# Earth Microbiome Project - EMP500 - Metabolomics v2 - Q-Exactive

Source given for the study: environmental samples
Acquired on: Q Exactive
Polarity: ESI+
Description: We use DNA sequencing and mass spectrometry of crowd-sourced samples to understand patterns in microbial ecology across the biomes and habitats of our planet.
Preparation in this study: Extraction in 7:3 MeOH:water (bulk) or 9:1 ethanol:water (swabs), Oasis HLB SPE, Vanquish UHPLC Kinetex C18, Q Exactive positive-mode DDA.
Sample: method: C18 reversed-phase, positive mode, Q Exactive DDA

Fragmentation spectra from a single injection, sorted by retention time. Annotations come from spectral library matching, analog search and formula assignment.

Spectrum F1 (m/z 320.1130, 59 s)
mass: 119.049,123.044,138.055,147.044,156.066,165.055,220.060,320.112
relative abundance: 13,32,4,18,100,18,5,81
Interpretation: Ion formula probably C16H18NO6+.
Peak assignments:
  119.049 C8H7O+
  123.044 C7H7O2+ (C9H11NO4 lost)
  138.055 C7H8NO2+ (C9H10O4 lost)
  147.044 C9H7O2+ (C7H11NO4 lost)
  156.066 C7H10NO3+ (C9H8O3 lost)
  165.055 C9H9O3+ (C7H9NO3 lost)
  220.060 C11H10NO4+ (C5H8O2 lost)
  320.112 C16H18NO6+ precursor

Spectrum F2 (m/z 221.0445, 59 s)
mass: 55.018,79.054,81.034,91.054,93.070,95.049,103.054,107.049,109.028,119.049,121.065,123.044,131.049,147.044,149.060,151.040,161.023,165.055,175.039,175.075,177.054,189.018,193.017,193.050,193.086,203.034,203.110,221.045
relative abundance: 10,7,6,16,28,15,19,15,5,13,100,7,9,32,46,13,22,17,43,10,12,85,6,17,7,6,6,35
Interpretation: Ion formula C11H9O5+; adduct and structure open.
Peak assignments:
  55.018 C3H3O+ (C8H6O4 lost)
  81.034 C5H5O+ (C6H4O4 lost)
  91.054 C7H7+ (C4H2O5 lost)
  103.054 C8H7+ (C3H2O5 lost)
  107.049 C7H7O+ (C4H2O4 lost)
  109.028 C6H5O2+ (C5H4O3 lost)
  119.049 C8H7O+ (C3H2O4 lost)
  121.065 C8H9O+ (C3O4 lost)
  123.044 C7H7O2+ (C4H2O3 lost)
  131.049 C9H7O+ (C2H2O4 lost)
  147.044 C9H7O2+ (C2H2O3 lost)
  149.060 C9H9O2+ (C2O3 lost)
  151.040 C8H7O3+ (C3H2O2 lost)
  161.023 C9H5O3+ (C2H4O2 lost)
  165.055 C9H9O3+ (C2O2 lost)
  175.039 C10H7O3+ (CH2O2 lost)
  177.054 C10H9O3+ (CO2 lost)
  193.050 C10H9O4+ (CO lost)
  203.034 C11H7O4+ (H2O lost)
  221.045 C11H9O5+ precursor

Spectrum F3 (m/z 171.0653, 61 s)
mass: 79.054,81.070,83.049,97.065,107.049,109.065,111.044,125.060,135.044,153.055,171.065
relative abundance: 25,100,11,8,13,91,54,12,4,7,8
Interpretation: Ion formula C8H11O4+; adduct and structure open. Another ion of the same compound would help confirm this.
Peak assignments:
  79.054 C6H7+ (C2H4O4 lost)
  81.070 C6H9+ (C2H2O4 lost)
  83.049 C5H7O+ (C3H4O3 lost)
  97.065 C6H9O+ (C2H2O3 lost)
  107.049 C7H7O+ (CH2O2 + H2O lost)
  109.065 C7H9O+ (CH2O3 lost)
  111.044 C6H7O2+ (C2H4O2 lost)
  125.060 C7H9O2+ (CH2O2 lost)
  135.044 C8H7O2+ (2 H2O lost)
  153.055 C8H9O3+ (H2O lost)
  171.065 C8H11O4+ precursor

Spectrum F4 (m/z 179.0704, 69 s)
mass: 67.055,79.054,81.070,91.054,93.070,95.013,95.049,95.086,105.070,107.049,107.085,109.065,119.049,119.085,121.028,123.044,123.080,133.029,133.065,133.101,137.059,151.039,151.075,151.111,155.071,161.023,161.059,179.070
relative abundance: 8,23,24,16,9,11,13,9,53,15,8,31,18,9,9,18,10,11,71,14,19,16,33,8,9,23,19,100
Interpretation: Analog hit: 2-(hydroxymethyl)benzoic acid | O=C(O)c1ccccc1CO | [M+H]+ | delta +26.0157 | +C2H2. (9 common, 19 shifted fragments) Likely C10H10O3, observed as [M+H]+. The scaffold is a hypothesis.
Peak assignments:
  67.055 C5H7+ (C5H4O3 lost)
  79.054 C6H7+ (C4H4O3 lost)
  81.070 C6H9+ (C4H2O3 lost)
  91.054 C7H7+ (C3H4O3 lost)
  93.070 C7H9+ (C3H2O3 lost)
  95.013 C5H3O2+ (C5H8O lost)
  95.049 C6H7O+ (C4H4O2 lost)
  95.086 C7H11+ (C3O3 lost)
  105.070 C8H9+ (C2H2O3 lost)
  107.049 C7H7O+ (C3H4O2 lost)
  107.085 C8H11+ (C2O3 lost)
  109.065 C7H9O+ (C3H2O2 lost)
  119.049 C8H7O+ (C2H4O2 lost)
  121.028 C7H5O2+ (C3H6O lost)
  123.044 C7H7O2+ (C3H4O lost)
  123.080 C8H11O+ (C2O2 lost)
  133.065 C9H9O+ (CH2O2 lost)
  137.059 C8H9O2+ (C2H2O lost)
  151.075 C9H11O2+ (CO lost)
  161.059 C10H9O2+ (H2O lost)
  179.070 C10H11O3+ precursor

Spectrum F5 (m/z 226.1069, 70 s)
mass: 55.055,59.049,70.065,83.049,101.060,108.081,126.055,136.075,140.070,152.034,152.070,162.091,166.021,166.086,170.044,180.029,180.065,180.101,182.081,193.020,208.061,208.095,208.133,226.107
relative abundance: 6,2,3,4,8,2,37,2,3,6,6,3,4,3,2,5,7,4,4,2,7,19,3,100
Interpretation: Ion C11H16NO4+, likely [M+H]+ of C11H15NO4; structure open.
Peak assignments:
  55.055 C4H7+ (C7H9NO4 lost)
  59.049 C3H7O+ (C8H9NO3 lost)
  70.065 C4H8N+ (C7H8O4 lost)
  83.049 C5H7O+ (C6H9NO3 lost)
  101.060 C5H9O2+ (C6H7NO2 lost)
  108.081 C7H10N+ (C4H6O4 lost)
  126.055 C6H8NO2+ (C5H8O2 lost)
  136.075 C8H10NO+ (C3H6O3 lost)
  140.070 C7H10NO2+ (C4H6O2 lost)
  152.034 C7H6NO3+ (C4H10O lost)
  152.070 C8H10NO2+ (C3H6O2 lost)
  162.091 C10H12NO+ (CH2O2 + H2O lost)
  166.086 C9H12NO2+ (C2H4O2 lost)
  170.044 C7H8NO4+ (C4H8 lost)
  180.065 C9H10NO3+ (C2H6O lost)
  180.101 C10H14NO2+ (CH2O2 lost)
  182.081 C9H12NO3+ (C2H4O lost)
  226.107 C11H16NO4+ precursor
Possible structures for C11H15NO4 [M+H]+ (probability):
  5-(3-hydroxy-2-methyl-4-oxo-1-pyridinyl)pentanoic acid, Cc1c(O)c(=O)ccn1CCCCC(=O)O (0.04)
  Cc1cc(O)cc(=O)n1CCCCC(=O)O (in silico) (0.04)
  4-(3,4-dimethyl-2,5-dioxopyrrol-1-yl)pentanoic acid, CC1=C(C)C(=O)N(C(C)CCC(=O)O)C1=O (0.03)
  other (0.89)

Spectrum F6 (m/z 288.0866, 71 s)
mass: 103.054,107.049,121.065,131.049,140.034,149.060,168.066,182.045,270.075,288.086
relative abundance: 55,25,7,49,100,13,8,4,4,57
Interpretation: Ion C15H14NO5+, likely [M+H]+ of C15H13NO5; structure open.
Peak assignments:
  103.054 C8H7+ (C7H7NO5 lost)
  107.049 C7H7O+ (C8H7NO4 lost)
  121.065 C8H9O+ (C7H5NO4 lost)
  131.049 C9H7O+ (C6H7NO4 lost)
  140.034 C6H6NO3+ (C9H8O2 lost)
  149.060 C9H9O2+ (C6H5NO3 lost)
  168.066 C8H10NO3+ (C7H4O2 lost)
  182.045 C8H8NO4+ (C7H6O lost)
  288.086 C15H14NO5+ precursor
Possible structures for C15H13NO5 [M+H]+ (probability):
  O=C(OC(Cc1ccccc1)C(=O)O)c1cccnc1O (in silico) (0.17)
  O=C(O)c1ccc(=O)n(C(Cc2ccccc2)C(=O)O)c1 (0.10)
  other (0.73)

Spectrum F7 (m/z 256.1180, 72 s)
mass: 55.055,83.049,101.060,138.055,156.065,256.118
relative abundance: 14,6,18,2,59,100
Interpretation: Ion C12H18NO5+, likely [M+H]+ of C12H17NO5; structure open. Likely class: Pyridines and derivatives.
Peak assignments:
  55.055 C4H7+
  83.049 C5H7O+ (C7H11NO4 lost)
  101.060 C5H9O2+ (C7H9NO3 lost)
  138.055 C7H8NO2+ (C5H10O3 lost)
  156.065 C7H10NO3+ (C5H8O2 lost)
  256.118 C12H18NO5+ precursor

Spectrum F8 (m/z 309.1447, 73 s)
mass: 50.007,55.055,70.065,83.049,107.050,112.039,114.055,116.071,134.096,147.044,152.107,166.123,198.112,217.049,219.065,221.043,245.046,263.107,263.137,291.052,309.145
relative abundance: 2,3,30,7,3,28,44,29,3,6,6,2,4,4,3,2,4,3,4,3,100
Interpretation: Ion C15H21N2O5+, likely [M+H]+ of C15H20N2O5; structure open.
Peak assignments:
  55.055 C4H7+
  70.065 C4H8N+
  83.049 C5H7O+
  107.050 C7H7O+
  112.039 C5H6NO2+ (C10H15NO3 lost)
  114.055 C5H8NO2+ (C10H13NO3 lost)
  116.071 C5H10NO2+ (C10H11NO3 lost)
  134.096 C9H12N+ (C6H9NO5 lost)
  147.044 C9H7O2+ (C6H14N2O3 lost)
  152.107 C9H14NO+ (C6H7NO4 lost)
  166.123 C10H16NO+ (C5H5NO4 lost)
  198.112 C10H16NO3+ (C5H5NO2 lost)
  217.049 C12H9O4+ (C3H12N2O lost)
  219.065 C12H11O4+ (C3H10N2O lost)
  309.145 C15H21N2O5+ precursor

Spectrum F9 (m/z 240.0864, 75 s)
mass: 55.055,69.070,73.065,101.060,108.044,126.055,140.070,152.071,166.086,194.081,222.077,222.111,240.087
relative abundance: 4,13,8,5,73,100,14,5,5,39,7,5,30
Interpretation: Ion C11H14NO5+, likely [M+H]+ of C11H13NO5; structure open.
Peak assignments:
  55.055 C4H7+ (C7H7NO5 lost)
  69.070 C5H9+ (C6H5NO5 lost)
  73.065 C4H9O+ (C7H5NO4 lost)
  101.060 C5H9O2+ (C6H5NO3 lost)
  108.044 C6H6NO+ (C5H8O4 lost)
  126.055 C6H8NO2+ (C5H6O3 lost)
  140.070 C7H10NO2+ (C4H4O3 lost)
  152.071 C8H10NO2+ (C3H4O3 lost)
  166.086 C9H12NO2+ (C2H2O3 lost)
  194.081 C10H12NO3+ (CH2O2 lost)
  222.077 C11H12NO4+ (H2O lost)
  240.087 C11H14NO5+ precursor

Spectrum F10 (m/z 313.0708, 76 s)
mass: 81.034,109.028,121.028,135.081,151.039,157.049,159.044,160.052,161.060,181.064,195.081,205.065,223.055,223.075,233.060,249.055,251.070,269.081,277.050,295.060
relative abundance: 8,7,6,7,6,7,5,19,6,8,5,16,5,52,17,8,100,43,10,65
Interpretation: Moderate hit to 4-(3,4-dihydroxyphenyl)-6,7-dihydroxynaphthalene-2-carboxylic acid, O=C(O)c1cc(-c2ccc(O)c(O)c2)c2cc(O)c(O)cc2c1; C17H12O6 as [M+H]+. The formula is firmer than the structure. (Naphthalenes).
Peak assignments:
  159.044 C10H7O2+ (C7H6O4 lost)
  160.052 C10H8O2+•
  161.060 C10H9O2+ (C7H4O4 lost)
  181.064 C13H9O+ (C4H4O5 lost)
  195.081 C14H11O+ (C3H2O5 lost)
  205.065 C15H9O+ (C2H4O5 lost)
  223.075 C15H11O2+ (C2H2O4 lost)
  233.060 C16H9O2+ (CH4O4 lost)
  249.055 C16H9O3+ (CH2O2 + H2O lost)
  251.070 C16H11O3+ (CH2O3 lost)
  269.081 C16H13O4+ (CO2 lost)
  277.050 C17H9O4+ (2 H2O lost)
  295.060 C17H11O5+ (H2O lost)

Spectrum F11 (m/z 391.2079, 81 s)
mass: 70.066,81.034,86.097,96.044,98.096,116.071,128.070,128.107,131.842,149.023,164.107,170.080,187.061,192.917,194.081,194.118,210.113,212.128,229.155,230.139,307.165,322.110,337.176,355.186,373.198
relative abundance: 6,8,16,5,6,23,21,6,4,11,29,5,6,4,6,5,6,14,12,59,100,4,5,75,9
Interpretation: Ion C17H31N2O8+, likely [M+H]+ of C17H30N2O8; structure open. Likely class: Carboxylic acids and derivatives.
Peak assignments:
  70.066 C4H8N+
  81.034 C5H5O+
  86.097 C5H12N+
  96.044 C5H6NO+
  98.096 C6H12N+
  116.071 C5H10NO2+
  128.070 C6H10NO2+
  128.107 C7H14NO+
  149.023 C8H5O3+
  164.107 C10H14NO+
  170.080 C8H12NO3+
  194.081 C10H12NO3+ (C7H19NO5 lost)
  194.118 C11H16NO2+ (C6H15NO6 lost)
  210.113 C11H16NO3+ (C6H15NO5 lost)
  212.128 C11H18NO3+ (C6H13NO5 lost)
  229.155 C11H21N2O3+ (C6H10O5 lost)
  230.139 C11H20NO4+ (C6H11NO4 lost)
  307.165 C16H23N2O4+ (CH8O4 lost)
  337.176 C17H25N2O5+ (3 H2O lost)
  355.186 C17H27N2O6+ (2 H2O lost)
  373.198 C17H29N2O7+ (H2O lost)
Possible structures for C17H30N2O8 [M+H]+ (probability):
  CC(C)CC(NCC(=O)C(O)C(O)C(O)CO)C(=O)N1CCCC1C(=O)O (in silico) (0.15)
  other (0.85)

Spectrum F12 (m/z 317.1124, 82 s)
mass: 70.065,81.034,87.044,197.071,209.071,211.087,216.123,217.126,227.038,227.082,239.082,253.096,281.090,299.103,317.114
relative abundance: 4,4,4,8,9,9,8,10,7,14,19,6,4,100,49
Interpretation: Ion C16H17N2O5+, likely [M+H]+ of C16H16N2O5; structure open. Likely class: Harmala alkaloids.
Peak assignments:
  70.065 C4H8N+
  81.034 C5H5O+
  87.044 C4H7O2+
  197.071 C12H9N2O+ (C4H8O4 lost)
  209.071 C13H9N2O+ (C3H8O4 lost)
  211.087 C13H11N2O+ (C3H6O4 lost)
  227.082 C13H11N2O2+ (C3H6O3 lost)
  239.082 C14H11N2O2+ (C2H6O3 lost)
  253.096 C15H13N2O2+ (CH2O2 + H2O lost)
  299.103 C16H15N2O4+ (H2O lost)
  317.114 C16H17N2O5+ precursor

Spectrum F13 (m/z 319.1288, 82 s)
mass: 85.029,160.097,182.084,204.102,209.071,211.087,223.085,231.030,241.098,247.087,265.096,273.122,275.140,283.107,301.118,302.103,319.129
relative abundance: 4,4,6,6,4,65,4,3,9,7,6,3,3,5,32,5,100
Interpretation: Ion C16H19N2O5+, likely [M+H]+ of C16H18N2O5; structure open.
Peak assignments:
  85.029 C4H5O2+
  160.097 C7H14NO3+ (C9H5NO2 lost)
  204.102 C12H14NO2+ (C4H5NO3 lost)
  209.071 C13H9N2O+ (C3H10O4 lost)
  211.087 C13H11N2O+ (C3H8O4 lost)
  241.098 C14H13N2O2+ (C2H6O3 lost)
  247.087 C16H11N2O+ (H8O4 lost)
  265.096 C16H13N2O2+ (3 H2O lost)
  275.140 C15H19N2O3+ (CO2 lost)
  283.107 C16H15N2O3+ (2 H2O lost)
  301.118 C16H17N2O4+ (H2O lost)
  302.103 C16H16NO5+ (NH3 lost)
  319.129 C16H19N2O5+ precursor
Possible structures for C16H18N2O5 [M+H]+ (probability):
  1-(1H-perimidin-2-yl)pentane-1,2,3,4,5-pentol, OCC(O)C(O)C(O)C(O)C1=Nc2cccc3cccc(c23)N1 (0.16)
  1-(9H-pyrido[3,4-b]indol-1-yl)pentane-1,2,3,4,5-pentol, OCC(O)C(O)C(O)C(O)c1nccc2c1[nH]c1ccccc12 (in silico) (0.13)
  1-(1H-benzo[f]benzimidazol-2-yl)pentane-1,2,3,4,5-pentol, OCC(O)C(O)C(O)C(O)c1nc2cc3ccccc3cc2[nH]1 (0.13)
  OCc1cc2c([nH]c3ccccc32)c(C(O)C(O)C(O)CO)n1 (0.06)
  other (0.52)

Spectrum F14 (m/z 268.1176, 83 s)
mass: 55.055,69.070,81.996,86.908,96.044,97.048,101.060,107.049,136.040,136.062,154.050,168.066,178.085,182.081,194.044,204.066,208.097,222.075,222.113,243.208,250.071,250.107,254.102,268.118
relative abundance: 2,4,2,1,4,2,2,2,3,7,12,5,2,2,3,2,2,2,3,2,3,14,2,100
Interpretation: Ion C13H18NO5+, likely [M+H]+ of C13H17NO5; structure open.
Peak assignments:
  55.055 C4H7+
  69.070 C5H9+ (C8H9NO5 lost)
  96.044 C5H6NO+ (C8H12O4 lost)
  101.060 C5H9O2+ (C8H9NO3 lost)
  107.049 C7H7O+ (C6H11NO4 lost)
  136.040 C7H6NO2+ (C6H12O3 lost)
  154.050 C7H8NO3+ (C6H10O2 lost)
  168.066 C8H10NO3+ (C5H8O2 lost)
  178.085 C10H12NO2+ (C3H6O3 lost)
  182.081 C9H12NO3+ (C4H6O2 lost)
  194.044 C9H8NO4+ (C4H10O lost)
  204.066 C11H10NO3+ (C2H8O2 lost)
  208.097 C11H14NO3+ (C2H4O2 lost)
  222.075 C11H12NO4+ (C2H6O lost)
  222.113 C12H16NO3+ (CH2O2 lost)
  250.107 C13H16NO4+ (H2O lost)
  254.102 C12H16NO5+ (CH2 lost)
  268.118 C13H18NO5+ precursor
Possible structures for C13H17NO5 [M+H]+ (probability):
  O=C(CCCCCO)Nc1ccc(O)c(C(=O)O)c1 (in silico) (0.16)
  2-[(2,3-dihydroxybenzoyl)amino]-3-methylpentanoic acid, CCC(C)C(NC(=O)c1cccc(O)c1O)C(=O)O (0.04)
  other (0.80)

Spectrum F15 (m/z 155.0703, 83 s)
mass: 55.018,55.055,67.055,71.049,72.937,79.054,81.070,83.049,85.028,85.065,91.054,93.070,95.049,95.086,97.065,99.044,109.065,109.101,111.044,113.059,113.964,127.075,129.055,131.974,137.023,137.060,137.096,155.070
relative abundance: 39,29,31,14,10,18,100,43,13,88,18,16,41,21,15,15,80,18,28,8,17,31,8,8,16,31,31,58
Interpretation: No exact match. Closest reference: 2-(hydroxymethyl)benzoic acid, O=C(O)c1ccccc1CO ([M+H]+ 153.0546), shifted by +2.0157 (+H2). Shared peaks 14, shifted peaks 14. That gives C8H10O3 ([M+H]+). Reads as two more hydrogens (a reduced form). Treat the relationship as a lead only.
Peak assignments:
  55.018 C3H3O+ (C5H8O2 lost)
  55.055 C4H7+ (C4H4O3 lost)
  67.055 C5H7+ (C3H4O3 lost)
  71.049 C4H7O+ (C4H4O2 lost)
  79.054 C6H7+ (C2H4O3 lost)
  81.070 C6H9+ (C2H2O3 lost)
  83.049 C5H7O+ (C3H4O2 lost)
  85.028 C4H5O2+ (C4H6O lost)
  85.065 C5H9O+ (C3H2O2 lost)
  91.054 C7H7+ (CH2O2 + H2O lost)
  93.070 C7H9+ (CH2O3 lost)
  95.049 C6H7O+ (C2H4O2 lost)
  97.065 C6H9O+ (C2H2O2 lost)
  99.044 C5H7O2+ (C3H4O lost)
  109.065 C7H9O+ (CH2O2 lost)
  111.044 C6H7O2+ (C2H4O lost)
  113.059 C6H9O2+ (C2H2O lost)
  127.075 C7H11O2+ (CO lost)
  137.060 C8H9O2+ (H2O lost)
  155.070 C8H11O3+ precursor

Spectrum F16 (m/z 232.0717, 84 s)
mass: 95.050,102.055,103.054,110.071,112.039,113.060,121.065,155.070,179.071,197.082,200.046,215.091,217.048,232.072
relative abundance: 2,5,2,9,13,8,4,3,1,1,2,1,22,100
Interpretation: Ion C11H10N3O3+; neutral C11H9N3O3, RDBE 9; structure open.
Peak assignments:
  95.050 C6H7O+ (C5H3N3O2 lost)
  103.054 C8H7+ (C3H3N3O3 lost)
  112.039 C5H6NO2+ (C6H4N2O lost)
  121.065 C8H9O+ (C3HN3O2 lost)
  200.046 C10H6N3O2+ (CH4O lost)
  217.048 C10H7N3O3+•
  232.072 C11H10N3O3+ precursor

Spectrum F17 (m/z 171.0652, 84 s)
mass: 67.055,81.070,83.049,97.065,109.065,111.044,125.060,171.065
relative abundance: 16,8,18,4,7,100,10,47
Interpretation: Ion formula C8H11O4+; adduct and structure open.
Peak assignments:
  67.055 C5H7+ (C3H4O4 lost)
  81.070 C6H9+ (C2H2O4 lost)
  83.049 C5H7O+ (C3H4O3 lost)
  97.065 C6H9O+ (C2H2O3 lost)
  109.065 C7H9O+ (CH2O3 lost)
  111.044 C6H7O2+ (C2H4O2 lost)
  125.060 C7H9O2+ (CH2O2 lost)
  171.065 C8H11O4+ precursor

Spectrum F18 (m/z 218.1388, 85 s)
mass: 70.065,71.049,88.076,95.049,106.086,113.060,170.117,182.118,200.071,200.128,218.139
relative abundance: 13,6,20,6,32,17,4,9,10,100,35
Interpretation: Ion formula C10H20NO4+; adduct and structure open.
Peak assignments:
  70.065 C4H8N+ (C6H12O4 lost)
  71.049 C4H7O+ (C6H13NO3 lost)
  88.076 C4H10NO+ (C6H10O3 lost)
  95.049 C6H7O+ (C4H13NO3 lost)
  106.086 C4H12NO2+ (C6H8O2 lost)
  113.060 C6H9O2+ (C4H11NO2 lost)
  170.117 C9H16NO2+ (CH4O2 lost)
  182.118 C10H16NO2+ (2 H2O lost)
  200.128 C10H18NO3+ (H2O lost)
  218.139 C10H20NO4+ precursor

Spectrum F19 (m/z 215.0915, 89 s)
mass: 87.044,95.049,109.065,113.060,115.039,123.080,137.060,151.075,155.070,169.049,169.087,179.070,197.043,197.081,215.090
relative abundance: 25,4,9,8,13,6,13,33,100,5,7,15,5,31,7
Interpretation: Ion formula C10H15O5+; adduct and structure open.
Peak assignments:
  87.044 C4H7O2+ (C6H8O3 lost)
  95.049 C6H7O+ (C4H8O4 lost)
  109.065 C7H9O+ (C3H6O4 lost)
  113.060 C6H9O2+ (C4H6O3 lost)
  115.039 C5H7O3+ (C5H8O2 lost)
  123.080 C8H11O+ (C2H4O4 lost)
  137.060 C8H9O2+ (C2H6O3 lost)
  151.075 C9H11O2+ (CH2O2 + H2O lost)
  155.070 C8H11O3+ (C2H4O2 lost)
  169.049 C8H9O4+ (C2H6O lost)
  179.070 C10H11O3+ (2 H2O lost)
  197.081 C10H13O4+ (H2O lost)
  215.090 C10H15O5+ precursor

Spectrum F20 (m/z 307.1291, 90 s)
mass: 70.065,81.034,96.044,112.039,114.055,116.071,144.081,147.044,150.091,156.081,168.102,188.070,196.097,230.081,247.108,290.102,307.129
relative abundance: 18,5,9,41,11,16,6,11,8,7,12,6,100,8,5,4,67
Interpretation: Formula C15H18N2O5 ([M+H]+), rings plus double bonds: 8. No structure assigned.
Peak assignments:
  70.065 C4H8N+
  81.034 C5H5O+
  96.044 C5H6NO+
  112.039 C5H6NO2+ (C10H13NO3 lost)
  114.055 C5H8NO2+ (C10H11NO3 lost)
  116.071 C5H10NO2+ (C10H9NO3 lost)
  144.081 C10H10N+ (C5H9NO5 lost)
  147.044 C9H7O2+ (C6H12N2O3 lost)
  150.091 C9H12NO+ (C6H7NO4 lost)
  156.081 C11H10N+ (C4H9NO5 lost)
  168.102 C9H14NO2+ (C6H5NO3 lost)
  188.070 C11H10NO2+ (C4H9NO3 lost)
  196.097 C10H14NO3+ (C5H5NO2 lost)
  230.081 C13H12NO3+ (C2H7NO2 lost)
  247.108 C13H15N2O3+ (C2H4O2 lost)
  290.102 C15H16NO5+ (NH3 lost)
  307.129 C15H19N2O5+ precursor

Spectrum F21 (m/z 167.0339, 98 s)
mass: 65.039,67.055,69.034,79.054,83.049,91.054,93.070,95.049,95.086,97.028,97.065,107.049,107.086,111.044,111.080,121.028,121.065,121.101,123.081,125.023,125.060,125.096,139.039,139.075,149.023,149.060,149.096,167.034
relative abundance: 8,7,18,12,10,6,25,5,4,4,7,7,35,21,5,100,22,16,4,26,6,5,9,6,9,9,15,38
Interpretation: Ion formula C8H7O4+; adduct and structure open.
Peak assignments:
  65.039 C5H5+ (C3H2O4 lost)
  67.055 C5H7+ (C3O4 lost)
  69.034 C4H5O+ (C4H2O3 lost)
  79.054 C6H7+ (C2O4 lost)
  83.049 C5H7O+ (C3O3 lost)
  95.049 C6H7O+ (C2O3 lost)
  97.028 C5H5O2+ (C3H2O2 lost)
  111.044 C6H7O2+ (C2O2 lost)
  121.028 C7H5O2+ (CH2O2 lost)
  125.023 C6H5O3+ (C2H2O lost)
  139.039 C7H7O3+ (CO lost)
  149.023 C8H5O3+ (H2O lost)
  167.034 C8H7O4+ precursor

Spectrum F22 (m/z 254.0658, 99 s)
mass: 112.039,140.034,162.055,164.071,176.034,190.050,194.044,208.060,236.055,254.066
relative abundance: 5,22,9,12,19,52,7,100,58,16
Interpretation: Ion C11H12NO6+, likely [M+H]+ of C11H11NO6; structure open.
Peak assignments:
  112.039 C5H6NO2+ (C6H6O4 lost)
  140.034 C6H6NO3+ (C5H6O3 lost)
  162.055 C9H8NO2+ (C2H4O4 lost)
  164.071 C9H10NO2+ (C2H2O4 lost)
  176.034 C9H6NO3+ (C2H6O3 lost)
  190.050 C10H8NO3+ (CH2O2 + H2O lost)
  194.044 C9H8NO4+ (C2H4O2 lost)
  208.060 C10H10NO4+ (CH2O2 lost)
  236.055 C11H10NO5+ (H2O lost)
  254.066 C11H12NO6+ precursor
